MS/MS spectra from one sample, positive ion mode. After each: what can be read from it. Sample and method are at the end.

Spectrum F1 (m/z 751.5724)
146.982=0.13 "C2H5NaO4P+"
528.514=0.03
568.507=1.00
692.499=0.28 "C38H72NNaO6P+ (loss of C3H9N)"
Result: [M+Na]+ of SM 36:2;O2, C41H81N2O6P. Retention 1125 s.

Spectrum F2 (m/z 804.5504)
146.982=0.39 "C2H5NaO4P+"
313.274=0.07 "C19H37O3+"
489.238=0.05 "C25H39NaO6P+"
599.504=0.15 "C39H67O4+"
621.486=1.00
745.479=0.17 "C41H71NaO8P+ (loss of C3H9N)"
804.551=0.05 "C44H80NNaO8P+ precursor"
Result: Ion C44H80NNaO8P+, likely [M+Na]+ of C44H80NO8P; structure open. Retention 1127 s.

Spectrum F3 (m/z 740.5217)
91.054=0.11 "C7H7+"
95.085=0.18 "C7H11+"
109.101=0.12 "C8H13+"
119.086=0.16 "C9H11+"
133.101=0.12 "C10H13+"
203.180=0.17 "C15H23+"
239.237=0.11 "C16H31O+"
313.274=1.00 "C19H37O3+"
330.280=0.12 "C22H36NO+"
599.505=0.77 "C39H67O4+"
Result: Fragments are those of a phosphatidylethanolamine. Mass fits PE 36:4, C41H74NO8P, as [M+H]+. Retention 1160 s.

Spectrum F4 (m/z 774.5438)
91.054=0.06 "C7H7+"
93.070=0.06 "C7H9+"
119.086=0.07 "C9H11+"
131.086=0.06 "C10H11+"
184.074=1.00 "C5H15NO4P+"
185.077=0.18
186.078=0.06
292.300=0.13 "C20H38N+"
385.275=0.87 "C25H37O3+"
390.277=0.22 "C20H41NO4P+"
Result: Composition C45H77NO7P+; not identified further. Retention 1199 s.

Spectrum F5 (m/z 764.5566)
95.085=0.04 "C7H11+"
121.101=0.04
135.117=0.03
146.982=1.00 "C2H5NaO4P+"
184.074=0.03
279.269=0.29 "C19H35O+"
559.509=0.19
581.491=0.28
705.484=0.94 "C39H71NaO7P+ (loss of C3H9N)"
764.557=0.11 "C42H80NNaO7P+ precursor"
Result: Ion C42H80NNaO7P+, likely [M+Na]+ of C42H80NO7P; structure open. Retention 1209 s.

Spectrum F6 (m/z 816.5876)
97.101=0.09 "C7H13+"
111.117=0.05 "C8H15+"
146.982=0.52 "C2H5NaO4P+"
184.074=0.03
611.541=0.31 "C41H71O3+"
633.523=0.92
757.516=1.00 "C43H75NaO7P+ (loss of C3H9N)"
816.589=0.07 "C46H84NNaO7P+ precursor"
Result: Ion C46H84NNaO7P+, likely [M+Na]+ of C46H84NO7P; structure open. Retention 1212 s.

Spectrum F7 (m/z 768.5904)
184.073=1.00 "C5H15NO4P+"
502.337=0.08
627.553=0.20
708.536=0.26 "C41H75NO6P+ (loss of C3H8O)"
709.563=0.13
Result: [M+H]+ of PC O-36:4, C44H82NO7P (rule-based lipid annotation). Retention 1221 s.

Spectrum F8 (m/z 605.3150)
159.080=0.11 "C11H11O+"
213.164=0.11 "C16H21+"
215.143=0.27 "C15H19O+"
223.052=0.33 "C11H12O3P+"
271.206=0.53 "C19H27O+"
279.115=1.00 "C15H20O3P+"
297.125=0.15
335.178=0.27 "C19H28O3P+"
343.086=0.11
605.316=0.27 "C33H51O6P2+ precursor"
Result: [M+H]+, C33H50O6P2, CC(C)(C)c1ccc(OP2OCC3(CO2)COP(Oc2ccc(C(C)(C)C)cc2C(C)(C)C)OC3)c(C(C)(C)C)c1, Bis (2,4-di-tert-butylphenyl) pentaerythritol diphosphite [level 2]. Retention 1229 s.

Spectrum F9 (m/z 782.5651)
146.982=1.00 "C2H5NaO4P+"
184.074=0.56
467.254=0.07 "C23H41NaO6P+"
577.520=0.55 "C37H69O4+"
599.502=0.88
723.495=0.29 "C39H73NaO8P+ (loss of C3H9N)"
782.568=0.11 "C42H82NNaO8P+ precursor"
Result: [M+Na]+ of PC 34:1, C42H82NO8P. Retention 1240 s.

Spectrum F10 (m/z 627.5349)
91.054=0.27 "C7H7+"
93.070=0.15 "C7H9+"
95.085=0.41 "C7H11+"
105.070=0.22 "C8H9+"
109.101=0.24 "C8H13+"
119.086=0.33 "C9H11+"
133.101=0.23 "C10H13+"
203.180=0.23 "C15H23+"
341.306=1.00 "C21H41O3+"
627.535=0.27 "C41H71O4+ precursor"
Result: Composition C41H71O4+; not identified further. Retention 1271 s.

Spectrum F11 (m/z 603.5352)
93.070=0.07 "C7H9+"
95.085=0.39 "C7H11+"
97.101=0.12 "C7H13+"
109.101=0.27 "C8H13+"
121.101=0.09 "C9H13+"
123.117=0.19 "C9H15+"
135.117=0.08 "C10H15+"
137.133=0.09 "C10H17+"
263.237=0.15 "C18H31O+"
603.535=1.00 "C39H71O4+ precursor"
Result: Ion C39H71O4+, likely [M+H-H2O]+ of C39H72O5; structure open. Retention 1282 s.

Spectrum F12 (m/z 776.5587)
91.054=0.06 "C7H7+"
93.070=0.08 "C7H9+"
105.070=0.06 "C8H9+"
107.086=0.05 "C8H11+"
119.086=0.06 "C9H11+"
131.086=0.06 "C10H11+"
184.074=0.28 "C5H15NO4P+"
294.316=0.15 "C20H40N+"
385.275=1.00 "C25H37O3+"
392.293=0.25 "C20H43NO4P+"
Result: Composition C45H79NO7P+; not identified further. Retention 1295 s.

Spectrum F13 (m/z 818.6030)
146.982=0.42 "C2H5NaO4P+"
613.556=0.25 "C41H73O3+"
635.538=0.71
759.530=1.00 "C43H77NaO7P+ (loss of C3H9N)"
818.606=0.06 "C46H86NNaO7P+ precursor"
Result: Ion C46H86NNaO7P+, likely [M+Na]+ of C46H86NO7P; structure open. Likely class: Glycerophospholipids. Retention 1308 s.

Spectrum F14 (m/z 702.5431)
265.253=0.03
266.285=0.08 "C18H36N+"
311.259=0.03
313.274=0.29 "C19H37O3+"
339.290=1.00 "C21H39O3+"
364.262=0.15 "C18H39NO4P+"
390.277=0.04 "C20H41NO4P+"
Result: Ion C39H77NO7P+, likely [M+H]+ of C39H76NO7P; structure open. Retention 1312 s.

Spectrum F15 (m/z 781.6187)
146.982=0.14 "C2H5NaO4P+"
558.562=0.04
598.554=1.00
722.547=0.28 "C40H78NNaO6P+ (loss of C3H9N)"
Result: Ion C43H87N2NaO6P+, likely [M+Na]+ of C43H87N2O6P; structure open. Likely class: Sphingolipids. Retention 1332 s.

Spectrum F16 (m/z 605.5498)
95.085=0.53 "C7H11+"
97.101=0.28 "C7H13+"
109.101=0.40 "C8H13+"
111.117=0.18 "C8H15+"
121.101=0.23 "C9H13+"
123.117=0.19 "C9H15+"
135.117=0.23 "C10H15+"
264.269=0.25
265.254=0.21
605.550=1.00 "C39H73O4+ precursor"
Result: Ion C39H73O4+, likely [M+H-H2O]+ of C39H74O5; structure open. Retention 1351 s.

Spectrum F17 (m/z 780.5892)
93.070=0.04
95.085=0.04 "C7H11+"
107.086=0.03
119.086=0.04
121.101=0.05 "C9H13+"
135.117=0.03
294.316=0.10 "C20H40N+"
389.306=1.00 "C25H41O3+"
392.293=0.19 "C20H43NO4P+"
Result: Composition C45H83NO7P+; not identified further. Retention 1369 s.

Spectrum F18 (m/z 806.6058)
95.085=0.15 "C7H11+"
119.086=0.18 "C9H11+"
133.101=0.14 "C10H13+"
184.073=0.24 "C5H15NO4P+"
203.180=0.16 "C15H23+"
348.363=0.18 "C24H46N+"
361.274=0.83 "C23H37O3+"
387.290=1.00 "C25H39O3+"
420.324=0.22 "C22H47NO4P+"
446.340=0.38 "C24H49NO4P+"
Result: Composition C47H85NO7P+; not identified further. Retention 1390 s.

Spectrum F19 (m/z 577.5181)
95.085=0.57 "C7H11+"
97.101=0.26 "C7H13+"
109.101=0.39 "C8H13+"
121.101=0.24 "C9H13+"
123.117=0.19 "C9H15+"
135.117=0.23 "C10H15+"
149.133=0.13 "C11H17+"
239.237=0.14 "C16H31O+"
265.253=0.19 "C18H33O+"
577.519=1.00 "C37H69O4+ precursor"
Result: Composition C37H69O4+; not identified further. Likely class: Glycerolipids. Retention 1402 s.

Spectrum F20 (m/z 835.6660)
146.982=0.10 "C2H5NaO4P+"
652.602=1.00
776.595=0.39 "C44H84NNaO6P+ (loss of C3H9N)"
835.669=0.04 "C47H93N2NaO6P+ precursor"
Result: [M+Na]+ of SM 42:2;O2, C47H93N2O6P. Retention 1405 s.

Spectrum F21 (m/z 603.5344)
95.085=0.32 "C7H11+"
97.101=0.19 "C7H13+"
109.101=0.23 "C8H13+"
121.101=0.25 "C9H13+"
123.117=0.10 "C9H15+"
135.117=0.27 "C10H15+"
149.133=0.13 "C11H17+"
247.243=0.15 "C18H31+"
265.253=0.30 "C18H33O+"
603.535=1.00 "C39H71O4+ precursor"
Result: Composition C39H71O4+; not identified further. Likely class: Glycerolipids. Retention 1407 s.

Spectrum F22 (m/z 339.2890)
95.085=0.12 "C7H11+"
97.101=0.08 "C7H13+"
109.101=0.08 "C8H13+"
111.117=0.04 "C8H15+"
121.101=0.10 "C9H13+"
135.117=0.10 "C10H15+"
149.133=0.05 "C11H17+"
247.243=0.05 "C18H31+ (loss of C3H8O3)"
265.253=0.06 "C18H33O+ (loss of C3H6O2)"
339.290=1.00 "C21H39O3+ precursor"
Result: Composition C21H39O3+; not identified further. Possibly formed in the source. Retention 1408 s.

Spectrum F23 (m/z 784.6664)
184.074=1.00
185.077=0.04
236.237=0.03
252.268=0.07 "C17H34N+"
264.269=0.75 "C18H34N+"
282.280=0.11 "C18H36NO+"
363.289=0.06 "C23H39O3+"
364.293=0.08
365.297=0.05
Result: HexCer 18:1;O2/22:0, C46H89NO8, [M+H]+; hexosylceramide by its class-specific fragments. Retention 1417 s.

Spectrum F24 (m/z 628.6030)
250.253=0.12 "C17H32N+"
252.269=0.05 "C17H34N+"
262.253=1.00 "C18H32N+"
264.269=0.48 "C18H34N+"
280.264=0.19 "C18H34NO+"
282.280=0.09 "C18H36NO+"
610.593=0.04
628.601=0.06 "C42H78NO2+ precursor"
Result: Fragments are those of a ceramide. Mass fits Cer 42:3;O2, C42H79NO3, as [M+H-H2O]+. Only the total of carbons and double bonds is known. Retention 1424 s.

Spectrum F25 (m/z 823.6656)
146.982=0.11 "C2H5NaO4P+"
640.602=1.00
764.595=0.44 "C43H84NNaO6P+ (loss of C3H9N)"
823.669=0.03 "C46H93N2NaO6P+ precursor"
Result: Ion C46H93N2NaO6P+, likely [M+Na]+ of C46H93N2O6P; structure open. Retention 1436 s.

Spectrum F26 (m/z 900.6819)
97.101=0.08 "C7H13+"
111.117=0.06 "C8H15+"
146.982=0.47 "C2H5NaO4P+"
542.329=0.07
695.636=0.23 "C47H83O3+"
717.617=0.86
841.610=1.00 "C49H87NaO7P+ (loss of C3H9N)"
900.677=0.08 "C52H96NNaO7P+ precursor"
Result: Ion C52H96NNaO7P+, likely [M+Na]+ of C52H96NO7P; structure open. Retention 1439 s.

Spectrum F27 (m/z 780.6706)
250.254=0.09 "C17H32N+"
252.269=0.12 "C17H34N+"
264.269=1.00 "C18H34N+"
282.280=0.12 "C18H36NO+"
602.625=0.05 "C41H80NO+"
Result: Ion C47H90NO7+, likely [M+H-H2O]+ of C47H91NO8; structure open. Retention 1444 s.

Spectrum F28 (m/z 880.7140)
184.075=1.00 "C12H10NO+"
592.613=0.05
821.817=0.04
862.850=0.04
Result: Lipid: PC O-44:4 (C52H98NO7P, [M+H]+). Retention 1461 s.

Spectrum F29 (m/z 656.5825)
95.085=0.08 "C7H11+"
109.101=0.08 "C8H13+"
183.175=0.17 "C12H23O+"
411.348=0.05 "C25H47O4+"
439.379=1.00 "C27H51O4+"
467.410=0.05 "C29H55O4+"
Result: triacylglycerol; TG 36:0; C39H74O6; [M+NH4]+. Retention 1465 s.

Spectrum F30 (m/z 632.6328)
252.269=0.12 "C17H34N+"
253.273=0.04
264.269=1.00 "C18H34N+"
265.272=0.31
266.275=0.05
282.280=0.21 "C18H36NO+"
283.283=0.07
614.623=0.07 "C42H80NO+ (loss of H2O)"
Result: Fragments are those of a ceramide. Mass fits Cer 18:1;O2/24:0, C42H83NO3, as [M+H-H2O]+. Retention 1471 s.

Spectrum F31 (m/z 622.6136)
115.981=0.04
124.932=0.04
229.139=0.04
236.238=0.12 "C16H30N+"
252.267=0.08
264.269=1.00 "C18H34N+"
282.280=0.28 "C18H36NO+"
300.291=0.20 "C18H38NO2+"
604.605=0.06 "C40H78NO2+ (loss of H2O)"
622.615=0.16 "C40H80NO3+ precursor"
Result: Level 3: Cer 18:1;O2/22:0 | C40H79NO3 | [M+H]+. Retention 1474 s.

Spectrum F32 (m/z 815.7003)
184.073=1.00 "C5H15NO4P+"
653.786=0.04
797.844=0.22
Result: [M+H]+ of SM 42:1;O2, C47H95N2O6P (rule-based lipid annotation). Retention 1491 s.

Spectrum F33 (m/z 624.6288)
95.085=0.03 "C7H11+"
256.264=0.05 "C16H34NO+"
266.285=0.23 "C18H36N+"
284.296=0.44 "C18H38NO+"
285.299=0.04
302.306=0.08 "C18H40NO2+"
340.358=0.23 "C22H46NO+"
588.610=0.08 "C40H78NO+ (loss of 2 H2O)"
606.620=1.00 "C40H80NO2+ (loss of H2O)"
607.623=0.25
Result: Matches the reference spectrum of Cer 40:0;O2: C40H81NO3, ion [M+H]+. Retention 1491 s.

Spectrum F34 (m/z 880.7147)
184.074=1.00 "C5H15NO4P+"
579.637=0.03
594.591=0.04
597.575=0.19
598.683=0.11
599.711=0.05
820.821=0.20
821.799=0.14
861.895=0.05
862.929=0.08
Result: Lipid: PC O-44:4 (C52H98NO7P, [M+H]+). Retention 1493 s.

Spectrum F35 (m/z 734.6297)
95.085=0.30 "C7H11+"
109.101=0.25 "C8H13+"
135.117=0.13 "C10H15+"
183.175=0.26 "C12H23O+"
261.222=0.21 "C18H29O+"
435.347=0.19 "C27H47O4+"
437.363=0.28 "C27H49O4+"
439.379=0.91 "C27H51O4+"
489.395=0.15 "C31H53O4+"
517.426=1.00 "C33H57O4+"
Result: Lipid: TG 42:3 (C45H80O6, [M+NH4]+). Retention 1493 s.

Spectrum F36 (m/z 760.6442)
95.085=0.09 "C7H11+"
109.101=0.10 "C8H13+"
121.101=0.05 "C9H13+"
123.117=0.05 "C9H15+"
127.112=0.13 "C8H15O+"
184.074=0.39
263.237=0.13 "C18H31O+"
463.379=1.00 "C29H51O4+"
465.394=0.06 "C29H53O4+"
599.504=0.36 "C39H67O4+"
Result: triacylglycerol; TG 44:4; C47H82O6; [M+NH4]+. Retention 1495 s.

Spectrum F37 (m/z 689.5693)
183.175=0.03 "C12H23O+"
411.347=0.05 "C25H47O4+"
433.330=0.04 "C25H46NaO4+"
439.379=0.15 "C27H51O4+"
461.361=0.10 "C27H50NaO4+"
467.410=0.27 "C29H55O4+"
489.392=0.16 "C29H54NaO4+"
495.442=0.06 "C31H59O4+"
517.424=0.04 "C31H58NaO4+"
689.570=1.00 "C41H78NaO6+ precursor"
Result: Tentative composition C41H78NaO6+. Retention 1519 s.

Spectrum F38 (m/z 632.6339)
252.269=0.13 "C17H34N+"
264.269=1.00 "C18H34N+"
282.280=0.20 "C18H36NO+"
Result: Composition C42H82NO2+; not identified further. Likely class: Sphingolipids. Retention 1523 s.

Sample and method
Instrument: LTQ Velos ETD
Run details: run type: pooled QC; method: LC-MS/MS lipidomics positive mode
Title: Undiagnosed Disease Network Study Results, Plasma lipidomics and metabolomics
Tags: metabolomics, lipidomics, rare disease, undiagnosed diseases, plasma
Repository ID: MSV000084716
